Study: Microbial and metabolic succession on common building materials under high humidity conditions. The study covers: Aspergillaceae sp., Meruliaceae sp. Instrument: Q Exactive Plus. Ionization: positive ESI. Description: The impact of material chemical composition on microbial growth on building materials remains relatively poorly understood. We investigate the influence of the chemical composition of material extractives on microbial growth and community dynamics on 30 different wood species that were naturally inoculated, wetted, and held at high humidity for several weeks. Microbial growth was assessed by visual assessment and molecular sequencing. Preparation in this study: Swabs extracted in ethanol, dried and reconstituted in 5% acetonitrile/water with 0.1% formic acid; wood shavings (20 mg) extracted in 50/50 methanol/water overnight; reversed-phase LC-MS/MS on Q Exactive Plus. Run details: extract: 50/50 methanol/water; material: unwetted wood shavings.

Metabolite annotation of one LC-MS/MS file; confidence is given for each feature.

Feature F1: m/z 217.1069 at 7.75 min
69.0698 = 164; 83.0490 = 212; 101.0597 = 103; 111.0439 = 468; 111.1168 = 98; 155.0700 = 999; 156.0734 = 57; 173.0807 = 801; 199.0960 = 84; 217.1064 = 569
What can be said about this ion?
Ion formula C10H17O5+; adduct and structure open.
Annotated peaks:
217.1064: C10H17O5+ (precursor)
199.0960: C10H15O4+ (loss of H2O)
173.0807: C8H13O4+ (loss of C2H4O)
155.0700: C8H11O3+ (loss of C2H6O2)
111.1168: C8H15+
111.0439: C6H7O2+
101.0597: C5H9O2+
83.0490: C5H7O+
69.0698: C5H9+

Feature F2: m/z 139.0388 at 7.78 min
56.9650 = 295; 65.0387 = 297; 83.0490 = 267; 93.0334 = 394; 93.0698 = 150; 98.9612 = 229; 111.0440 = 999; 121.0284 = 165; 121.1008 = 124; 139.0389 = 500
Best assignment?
Ion formula C7H7O3+; adduct and structure open.
Annotated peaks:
139.0389: C7H7O3+ (precursor)
121.0284: C7H5O2+ (loss of H2O)
111.0440: C6H7O2+ (loss of CO)
93.0334: C6H5O+ (loss of CH2O2)
83.0490: C5H7O+ (loss of C2O2)
65.0387: C5H5+ (loss of C2H2O3)

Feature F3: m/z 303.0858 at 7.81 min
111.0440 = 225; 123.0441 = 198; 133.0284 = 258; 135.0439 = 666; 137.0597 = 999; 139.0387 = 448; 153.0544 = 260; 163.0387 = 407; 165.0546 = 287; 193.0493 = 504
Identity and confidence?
Ion C16H15O6+, likely [M+H]+ of C16H14O6; structure open.
Annotated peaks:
193.0493: C10H9O4+
165.0546: C9H9O3+
163.0387: C9H7O3+
153.0544: C8H9O3+
139.0387: C7H7O3+
137.0597: C8H9O2+
135.0439: C8H7O2+
133.0284: C8H5O2+
123.0441: C7H7O2+
111.0440: C6H7O2+

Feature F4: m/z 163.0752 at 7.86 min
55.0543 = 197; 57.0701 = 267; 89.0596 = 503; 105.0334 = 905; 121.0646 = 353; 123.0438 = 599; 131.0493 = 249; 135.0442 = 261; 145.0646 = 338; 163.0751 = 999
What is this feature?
Ion formula C10H11O2+; adduct and structure open.
Annotated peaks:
163.0751: C10H11O2+ (precursor)
145.0646: C10H9O+ (loss of H2O)
135.0442: C8H7O2+ (loss of C2H4)
131.0493: C9H7O+ (loss of CH4O)
123.0438: C7H7O2+ (loss of C3H4)
121.0646: C8H9O+ (loss of C2H2O)
105.0334: C7H5O+ (loss of C3H6O)
55.0543: C4H7+

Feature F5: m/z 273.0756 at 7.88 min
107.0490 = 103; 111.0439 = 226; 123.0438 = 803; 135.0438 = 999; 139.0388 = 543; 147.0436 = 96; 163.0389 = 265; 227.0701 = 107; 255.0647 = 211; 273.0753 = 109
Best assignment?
Ion C15H13O5+, likely [M+H]+ of C15H12O5; structure open.
Annotated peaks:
273.0753: C15H13O5+ (precursor)
255.0647: C15H11O4+ (loss of H2O)
227.0701: C14H11O3+ (loss of CH2O2)
163.0389: C9H7O3+
147.0436: C9H7O2+
139.0388: C7H7O3+
135.0438: C8H7O2+
123.0438: C7H7O2+
111.0439: C6H7O2+
107.0490: C7H7O+

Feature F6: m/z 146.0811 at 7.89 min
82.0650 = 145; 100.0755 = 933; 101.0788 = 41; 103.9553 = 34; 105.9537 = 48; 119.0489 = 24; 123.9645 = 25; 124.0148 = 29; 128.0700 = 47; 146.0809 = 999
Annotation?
Ion C6H12NO3+, likely [M+H]+ of C6H11NO3; structure open. Likely class: Carboxylic acids and derivatives.
Chance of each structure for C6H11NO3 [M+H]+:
0.06 CN1CC(O)CC1C(=O)O
0.06 O=C(O)C1CCC(O)CN1
0.03 O=C(O)C1CC(O)CCN1
0.85 none of these
Annotated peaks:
146.0809: C6H12NO3+ (precursor)
128.0700: C6H10NO2+ (loss of H2O)
100.0755: C5H10NO+ (loss of CH2O2)
82.0650: C5H8N+ (loss of CH2O2 + H2O)

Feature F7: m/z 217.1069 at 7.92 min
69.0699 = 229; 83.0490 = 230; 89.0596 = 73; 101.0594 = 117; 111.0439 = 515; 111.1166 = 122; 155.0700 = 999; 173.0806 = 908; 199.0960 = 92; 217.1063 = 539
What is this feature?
Ion formula C10H17O5+; adduct and structure open.
Annotated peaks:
217.1063: C10H17O5+ (precursor)
199.0960: C10H15O4+ (loss of H2O)
173.0806: C8H13O4+ (loss of C2H4O)
155.0700: C8H11O3+ (loss of C2H6O2)
111.1166: C8H15+
111.0439: C6H7O2+
101.0594: C5H9O2+
89.0596: C4H9O2+
83.0490: C5H7O+
69.0699: C5H9+

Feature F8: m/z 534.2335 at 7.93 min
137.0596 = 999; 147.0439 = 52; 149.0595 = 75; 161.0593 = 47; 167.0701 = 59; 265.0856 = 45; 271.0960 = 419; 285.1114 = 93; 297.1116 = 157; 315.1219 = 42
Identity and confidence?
Ion C27H36NO10+, likely [M+NH4]+ of C27H32O10; structure open. Likely class: Dibenzylbutane lignans.
Chance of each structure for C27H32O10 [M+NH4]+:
0.44 COc1cc(C(O)C(CO)Oc2ccc(C(O)C(CO)c3ccc(O)c(OC)c3)cc2OC)ccc1O
0.06 COc1cc(C(O)C(CO)Oc2ccc(C(O)C(CO)Oc3ccccc3OC)cc2OC)ccc1O
0.50 none of these
Annotated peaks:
315.1219: C18H19O5+
297.1116: C18H17O4+
285.1114: C17H17O4+
271.0960: C16H15O4+
265.0856: C17H13O3+
167.0701: C9H11O3+
161.0593: C10H9O2+
149.0595: C9H9O2+
147.0439: C9H7O2+
137.0596: C8H9O2+

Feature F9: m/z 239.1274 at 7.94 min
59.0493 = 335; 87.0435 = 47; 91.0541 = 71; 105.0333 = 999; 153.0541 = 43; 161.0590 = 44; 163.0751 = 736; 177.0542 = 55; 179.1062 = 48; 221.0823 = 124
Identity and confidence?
Ion C13H19O4+, likely [M+H]+ of C13H18O4; structure open.
Chance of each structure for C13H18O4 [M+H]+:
0.14 2-[2-(2-methoxyethoxy)ethoxy]-1-phenylethanone, COCCOCCOCC(=O)c1ccccc1
0.09 1-(2-hydroxypropoxy)propan-2-yl benzoate, CC(O)COCC(C)OC(=O)c1ccccc1
0.77 none of these
Annotated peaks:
179.1062: C11H15O2+ (loss of C2H4O2)
177.0542: C10H9O3+ (loss of C3H10O)
163.0751: C10H11O2+ (loss of C3H8O2)
161.0590: C10H9O2+ (loss of C3H10O2)
153.0541: C8H9O3+ (loss of C5H10O)
105.0333: C7H5O+
91.0541: C7H7+
87.0435: C4H7O2+
59.0493: C3H7O+

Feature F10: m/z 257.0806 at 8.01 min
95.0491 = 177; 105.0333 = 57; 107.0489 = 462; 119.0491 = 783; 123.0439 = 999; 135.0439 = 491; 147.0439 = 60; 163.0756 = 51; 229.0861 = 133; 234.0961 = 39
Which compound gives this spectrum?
Ion C15H13O4+, likely [M+H]+ of C15H12O4; structure open.
Annotated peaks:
229.0861: C14H13O3+ (loss of CO)
147.0439: C9H7O2+
135.0439: C8H7O2+
123.0439: C7H7O2+
119.0491: C8H7O+
107.0489: C7H7O+
105.0333: C7H5O+
95.0491: C6H7O+

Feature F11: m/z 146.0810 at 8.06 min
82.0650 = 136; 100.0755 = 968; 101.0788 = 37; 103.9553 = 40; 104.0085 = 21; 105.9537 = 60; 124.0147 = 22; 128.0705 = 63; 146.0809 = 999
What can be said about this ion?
Ion C6H12NO3+, likely [M+H]+ of C6H11NO3; structure open. Likely class: Carboxylic acids and derivatives.
Chance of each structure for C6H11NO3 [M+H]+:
0.06 CN1CC(O)CC1C(=O)O
0.06 O=C(O)C1CCC(O)CN1
0.03 O=C(O)C1CC(O)CCN1
0.85 none of these
Annotated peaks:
146.0809: C6H12NO3+ (precursor)
128.0705: C6H10NO2+ (loss of H2O)
100.0755: C5H10NO+ (loss of CH2O2)
82.0650: C5H8N+ (loss of CH2O2 + H2O)

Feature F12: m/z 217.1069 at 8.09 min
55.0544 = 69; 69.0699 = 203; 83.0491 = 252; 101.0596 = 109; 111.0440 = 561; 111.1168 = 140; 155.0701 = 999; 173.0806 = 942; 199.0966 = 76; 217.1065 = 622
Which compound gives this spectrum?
Ion formula C10H17O5+; adduct and structure open.
Annotated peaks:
217.1065: C10H17O5+ (precursor)
199.0966: C10H15O4+ (loss of H2O)
173.0806: C8H13O4+ (loss of C2H4O)
155.0701: C8H11O3+ (loss of C2H6O2)
111.1168: C8H15+
111.0440: C6H7O2+
101.0596: C5H9O2+
83.0491: C5H7O+
69.0699: C5H9+
55.0544: C4H7+

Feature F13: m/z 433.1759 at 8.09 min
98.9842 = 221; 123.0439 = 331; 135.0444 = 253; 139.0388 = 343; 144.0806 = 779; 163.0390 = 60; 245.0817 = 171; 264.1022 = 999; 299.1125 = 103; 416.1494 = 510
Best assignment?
Ion formula C25H25N2O5+; adduct and structure open.
Annotated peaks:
416.1494: C25H22NO5+ (loss of NH3)
264.1022: C17H14NO2+
245.0817: C14H13O4+
163.0390: C9H7O3+
144.0806: C10H10N+
139.0388: C7H7O3+
135.0444: C8H7O2+
123.0439: C7H7O2+

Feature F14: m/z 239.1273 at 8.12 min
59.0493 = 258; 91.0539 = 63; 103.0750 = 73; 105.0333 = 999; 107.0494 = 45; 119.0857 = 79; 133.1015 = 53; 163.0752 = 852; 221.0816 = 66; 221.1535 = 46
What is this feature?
Ion C13H19O4+, likely [M+H]+ of C13H18O4; structure open.
Chance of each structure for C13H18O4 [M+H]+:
0.14 2-[2-(2-methoxyethoxy)ethoxy]-1-phenylethanone, COCCOCCOCC(=O)c1ccccc1
0.09 1-(2-hydroxypropoxy)propan-2-yl benzoate, CC(O)COCC(C)OC(=O)c1ccccc1
0.77 none of these
Annotated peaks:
163.0752: C10H11O2+ (loss of C3H8O2)
133.1015: C10H13+
119.0857: C9H11+
107.0494: C7H7O+
105.0333: C7H5O+
103.0750: C5H11O2+
91.0539: C7H7+
59.0493: C3H7O+

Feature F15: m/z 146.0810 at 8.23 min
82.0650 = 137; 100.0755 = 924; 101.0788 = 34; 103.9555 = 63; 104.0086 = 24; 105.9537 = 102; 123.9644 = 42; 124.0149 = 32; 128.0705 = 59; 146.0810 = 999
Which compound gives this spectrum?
Ion C6H12NO3+, likely [M+H]+ of C6H11NO3; structure open. Likely class: Carboxylic acids and derivatives.
Chance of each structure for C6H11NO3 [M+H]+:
0.06 CN1CC(O)CC1C(=O)O
0.06 O=C(O)C1CCC(O)CN1
0.03 O=C(O)C1CC(O)CCN1
0.85 none of these
Annotated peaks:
146.0810: C6H12NO3+ (precursor)
128.0705: C6H10NO2+ (loss of H2O)
100.0755: C5H10NO+ (loss of CH2O2)
82.0650: C5H8N+ (loss of CH2O2 + H2O)

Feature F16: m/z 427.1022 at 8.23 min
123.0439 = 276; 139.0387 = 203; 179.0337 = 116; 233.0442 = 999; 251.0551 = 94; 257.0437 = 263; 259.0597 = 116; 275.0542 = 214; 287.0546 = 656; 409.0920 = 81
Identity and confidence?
Ion formula C22H19O9+; adduct and structure open.
Annotated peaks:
409.0920: C22H17O8+ (loss of H2O)
287.0546: C15H11O6+
275.0542: C14H11O6+
259.0597: C14H11O5+
257.0437: C14H9O5+
251.0551: C12H11O6+
233.0442: C12H9O5+
179.0337: C9H7O4+
139.0387: C7H7O3+
123.0439: C7H7O2+

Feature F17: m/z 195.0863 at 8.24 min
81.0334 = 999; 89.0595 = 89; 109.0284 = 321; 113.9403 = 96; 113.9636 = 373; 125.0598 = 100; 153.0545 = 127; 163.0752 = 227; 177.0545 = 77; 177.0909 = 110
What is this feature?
Ion C7H15O6+, likely [M+H]+ of C7H14O6; structure open. Likely class: Organooxygen compounds.
Chance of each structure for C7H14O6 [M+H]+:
0.21 Quebrachitol, COC1C(O)C(O)C(O)C(O)C1O
0.79 none of these
Annotated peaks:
109.0284: C6H5O2+ (loss of CH10O4)
89.0595: C4H9O2+
81.0334: C5H5O+

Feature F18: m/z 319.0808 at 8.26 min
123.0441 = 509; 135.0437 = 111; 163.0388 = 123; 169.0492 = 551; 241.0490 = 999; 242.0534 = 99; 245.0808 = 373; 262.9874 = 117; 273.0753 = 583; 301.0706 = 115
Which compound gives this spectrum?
Ion C16H15O7+, likely [M+H]+ of C16H14O7; structure open.
Annotated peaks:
301.0706: C16H13O6+ (loss of H2O)
273.0753: C15H13O5+ (loss of CH2O2)
245.0808: C14H13O4+ (loss of C2H2O3)
241.0490: C14H9O4+ (loss of C2H6O3)
169.0492: C8H9O4+
163.0388: C9H7O3+
135.0437: C8H7O2+
123.0441: C7H7O2+

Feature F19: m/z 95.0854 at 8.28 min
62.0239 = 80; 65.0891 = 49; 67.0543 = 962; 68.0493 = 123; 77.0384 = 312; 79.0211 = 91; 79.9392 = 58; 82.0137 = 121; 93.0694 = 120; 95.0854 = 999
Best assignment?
Ion formula C7H11+; adduct and structure open.
Annotated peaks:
95.0854: C7H11+ (precursor)
67.0543: C5H7+ (loss of C2H4)

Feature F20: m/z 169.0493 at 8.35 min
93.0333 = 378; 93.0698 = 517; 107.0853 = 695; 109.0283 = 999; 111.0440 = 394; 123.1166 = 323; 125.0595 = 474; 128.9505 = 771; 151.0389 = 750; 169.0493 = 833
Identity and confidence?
Ion C8H9O4+, likely [M+H]+ of C8H8O4; structure open.
Annotated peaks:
169.0493: C8H9O4+ (precursor)
151.0389: C8H7O3+ (loss of H2O)
125.0595: C7H9O2+ (loss of CO2)
111.0440: C6H7O2+ (loss of C2H2O2)
109.0283: C6H5O2+ (loss of C2H4O2)
93.0333: C6H5O+ (loss of C2H4O3)

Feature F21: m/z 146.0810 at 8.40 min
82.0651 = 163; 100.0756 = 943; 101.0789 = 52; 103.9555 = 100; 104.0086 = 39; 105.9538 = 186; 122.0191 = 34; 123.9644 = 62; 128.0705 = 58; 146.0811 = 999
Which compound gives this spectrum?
Ion C6H12NO3+, likely [M+H]+ of C6H11NO3; structure open. Likely class: Carboxylic acids and derivatives.
Chance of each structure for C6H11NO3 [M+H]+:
0.06 CN1CC(O)CC1C(=O)O
0.06 O=C(O)C1CCC(O)CN1
0.03 O=C(O)C1CC(O)CCN1
0.85 none of these
Annotated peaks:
146.0811: C6H12NO3+ (precursor)
128.0705: C6H10NO2+ (loss of H2O)
100.0756: C5H10NO+ (loss of CH2O2)
82.0651: C5H8N+ (loss of CH2O2 + H2O)

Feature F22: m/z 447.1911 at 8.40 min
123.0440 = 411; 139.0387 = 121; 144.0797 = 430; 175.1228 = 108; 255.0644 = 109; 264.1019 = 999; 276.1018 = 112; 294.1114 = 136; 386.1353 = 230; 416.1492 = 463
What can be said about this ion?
Ion C26H27N2O5+, likely [M+H]+ of C26H26N2O5; structure open.
Annotated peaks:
416.1492: C25H22NO5+ (loss of CH5N)
294.1114: C18H16NO3+
276.1018: C18H14NO2+
264.1019: C17H14NO2+
255.0644: C15H11O4+
175.1228: C11H15N2+
144.0797: C10H10N+
139.0387: C7H7O3+
123.0440: C7H7O2+

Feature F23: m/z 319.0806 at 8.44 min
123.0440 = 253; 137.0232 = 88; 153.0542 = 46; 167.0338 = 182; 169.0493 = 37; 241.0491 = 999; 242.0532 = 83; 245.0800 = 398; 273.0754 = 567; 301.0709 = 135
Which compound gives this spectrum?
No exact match. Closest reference: 7-Hydroxy-6-methoxydihydroflavonol, COc1cc2c(cc1O)OC(c1ccccc1)C(O)C2=O ([M+H]+ 287.0914), shifted by +31.9898 (+O2). Likely C16H14O7, observed as [M+H]+. Suggests two more oxygens. The scaffold is a hypothesis.
Annotated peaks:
301.0709: C16H13O6+ (loss of H2O)
273.0754: C15H13O5+ (loss of CH2O2)
245.0800: C14H13O4+ (loss of C2H2O3)
241.0491: C14H9O4+ (loss of C2H6O3)
167.0338: C8H7O4+
153.0542: C8H9O3+
123.0440: C7H7O2+

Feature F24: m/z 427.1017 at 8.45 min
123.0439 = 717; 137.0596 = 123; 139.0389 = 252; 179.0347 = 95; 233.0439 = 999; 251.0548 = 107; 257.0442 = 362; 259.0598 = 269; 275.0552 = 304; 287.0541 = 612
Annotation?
Ion formula C22H19O9+; adduct and structure open.
Annotated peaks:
287.0541: C15H11O6+
275.0552: C14H11O6+
259.0598: C14H11O5+
257.0442: C14H9O5+
251.0548: C12H11O6+
233.0439: C12H9O5+
139.0389: C7H7O3+
137.0596: C8H9O2+
123.0439: C7H7O2+

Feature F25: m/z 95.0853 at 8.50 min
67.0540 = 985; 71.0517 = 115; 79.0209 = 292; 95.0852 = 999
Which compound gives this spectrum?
Ion formula C7H11+; adduct and structure open. Possibly formed in the source.
Annotated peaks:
95.0852: C7H11+ (precursor)
67.0540: C5H7+ (loss of C2H4)

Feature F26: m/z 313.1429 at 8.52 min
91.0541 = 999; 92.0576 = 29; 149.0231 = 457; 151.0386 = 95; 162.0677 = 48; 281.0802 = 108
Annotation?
[M+H]+ of C19H20O4: Benzyl butyl phthalate, CCCCOC(=O)c1ccccc1C(=O)OCc1ccccc1, or an isomer much like it. Likely class: Benzene and substituted derivatives.
Chance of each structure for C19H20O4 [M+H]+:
0.47 Benzyl butyl phthalate, CCCCOC(=O)c1ccccc1C(=O)OCc1ccccc1
0.53 none of these
Annotated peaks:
151.0386: C8H7O3+
149.0231: C8H5O3+
91.0541: C7H7+

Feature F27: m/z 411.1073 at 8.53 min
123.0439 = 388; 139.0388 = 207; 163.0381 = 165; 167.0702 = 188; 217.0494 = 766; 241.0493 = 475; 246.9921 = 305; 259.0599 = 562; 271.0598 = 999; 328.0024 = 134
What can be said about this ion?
Ion formula C22H19O8+; adduct and structure open.
Annotated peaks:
271.0598: C15H11O5+
259.0599: C14H11O5+
241.0493: C14H9O4+
217.0494: C12H9O4+
167.0702: C9H11O3+
163.0381: C9H7O3+
139.0388: C7H7O3+
123.0439: C7H7O2+

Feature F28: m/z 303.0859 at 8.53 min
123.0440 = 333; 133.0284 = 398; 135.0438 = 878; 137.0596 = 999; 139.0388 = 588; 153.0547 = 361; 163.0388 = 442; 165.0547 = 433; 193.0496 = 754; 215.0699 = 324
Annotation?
Ion C16H15O6+, likely [M+H]+ of C16H14O6; structure open.
Annotated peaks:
215.0699: C13H11O3+ (loss of C3H4O3)
193.0496: C10H9O4+
165.0547: C9H9O3+
163.0388: C9H7O3+
153.0547: C8H9O3+
139.0388: C7H7O3+
137.0596: C8H9O2+
135.0438: C8H7O2+
133.0284: C8H5O2+
123.0440: C7H7O2+

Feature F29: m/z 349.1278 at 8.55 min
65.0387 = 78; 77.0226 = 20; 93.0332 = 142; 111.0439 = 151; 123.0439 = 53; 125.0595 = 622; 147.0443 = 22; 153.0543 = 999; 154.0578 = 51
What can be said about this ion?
Ion C18H21O7+, likely [M+H]+ of C18H20O7; structure open.
Chance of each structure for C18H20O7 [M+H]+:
0.17 COc1cc(C(O)C(CO)Oc2ccc(C=O)cc2OC)ccc1O
0.05 COc1cc(C2Oc3cc(CO)cc(OC)c3OC2CO)ccc1O
0.78 none of these
Annotated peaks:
153.0543: C8H9O3+
125.0595: C7H9O2+
123.0439: C7H7O2+
111.0439: C6H7O2+
93.0332: C6H5O+
65.0387: C5H5+

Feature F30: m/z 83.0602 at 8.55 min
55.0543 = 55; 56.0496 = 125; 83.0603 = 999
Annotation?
Ion C4H7N2+, likely [M+H]+ of C4H6N2; structure open.
Chance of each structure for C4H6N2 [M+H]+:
0.33 Fomepizole, Cc1cn[nH]c1
0.05 4-methylimidazole, Cc1cnc[nH]1
0.04 N-methylpyrazole, Cn1cccn1
0.03 5-methyl-1H-pyrazole, Cc1ccn[nH]1
0.03 1-Methylimidazole, Cn1ccnc1
0.52 none of these
Annotated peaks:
83.0603: C4H7N2+ (precursor)
56.0496: C3H6N+ (loss of HCN)
